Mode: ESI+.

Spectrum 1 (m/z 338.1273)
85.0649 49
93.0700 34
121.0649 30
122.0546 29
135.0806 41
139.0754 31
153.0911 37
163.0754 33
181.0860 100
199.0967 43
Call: Ion C13H24NO7S+, likely [M+NH4]+ of C13H20O7S; structure open. Estimated probability 0.98. It comes off at 2.9 min.
Peaks:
85.0649 = C5H9O+
93.0700 = C7H9+
121.0649 = C8H9O+
135.0806 = C9H11O+
139.0754 = C8H11O2+
153.0911 = C9H13O2+
163.0754 = C10H11O2+
181.0860 = C10H13O3+
199.0967 = C10H15O4+

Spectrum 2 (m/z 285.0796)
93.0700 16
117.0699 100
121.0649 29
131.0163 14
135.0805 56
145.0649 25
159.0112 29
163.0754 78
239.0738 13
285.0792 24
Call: The ion is C13H17O5S+. Estimated probability 0.93. It comes off at 3.2 min.
Peaks:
93.0700 = C7H9+
117.0699 = C9H9+
121.0649 = C8H9O+
131.0163 = C5H7O2S+
135.0805 = C9H11O+
145.0649 = C10H9O+
159.0112 = C6H7O3S+
163.0754 = C10H11O2+
239.0738 = C12H15O3S+ loss of CH2O2
285.0792 = precursor

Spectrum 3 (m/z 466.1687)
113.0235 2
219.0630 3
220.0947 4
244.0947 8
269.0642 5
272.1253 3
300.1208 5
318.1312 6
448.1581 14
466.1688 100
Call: Ion C20H29NNaO10+, likely [M+Na]+ of C20H29NO10; structure open. Estimated probability 0.96. It comes off at 3.2 min.
Peaks:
113.0235 = C5H5O3+
219.0630 = C10H12NaO4+
220.0947 = C10H15NNaO3+
244.0947 = C12H15NNaO3+
269.0642 = C10H14NaO7+
272.1253 = C14H19NNaO3+
300.1208 = C15H19NNaO4+
318.1312 = C15H21NNaO5+
448.1581 = C20H27NNaO9+ loss of H2O
466.1688 = precursor

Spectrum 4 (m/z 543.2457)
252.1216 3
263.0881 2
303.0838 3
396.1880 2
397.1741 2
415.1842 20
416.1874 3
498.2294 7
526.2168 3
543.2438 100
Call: Ion C25H36N4NaO8+, likely [M+Na]+ of C25H36N4O8; structure open. Estimated probability 0.93. It comes off at 3.3 min.
Peaks:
252.1216 = C11H19NNaO4+
303.0838 = C14H16NaO6+
396.1880 = C20H27N3NaO4+
397.1741 = C20H26N2NaO5+
526.2168 = C25H33N3NaO8+ loss of NH3
543.2438 = precursor
Candidates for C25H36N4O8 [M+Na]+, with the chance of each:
Fusaristatin F, C=C1NC(=O)C(C)C(CCC(C)C(=O)C=CC(C)=O)OC(=O)C(CCC(N)=O)NC(=O)C(C)CNC1=O (0.19)
other (0.81)

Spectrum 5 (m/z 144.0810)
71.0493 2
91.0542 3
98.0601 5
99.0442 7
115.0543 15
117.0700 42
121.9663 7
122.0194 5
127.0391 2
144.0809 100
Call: The ion is C10H10N+. Estimated probability 1.00. It comes off at 3.5 min.
Peaks:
91.0542 = C7H7+ loss of C3H3N
115.0543 = C9H7+ loss of CH3N
117.0700 = C9H9+ loss of HCN
144.0809 = precursor

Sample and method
Sample origin: Alternaria
Instrument: Q Exactive
Preparation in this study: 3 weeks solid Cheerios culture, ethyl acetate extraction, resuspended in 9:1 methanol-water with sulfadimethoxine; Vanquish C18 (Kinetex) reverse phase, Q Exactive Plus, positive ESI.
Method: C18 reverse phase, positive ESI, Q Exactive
Extract: ethyl acetate
Time: 3 weeks
Material: fungal culture extract
Dataset: Chemical and Genetic Fungal Diversity
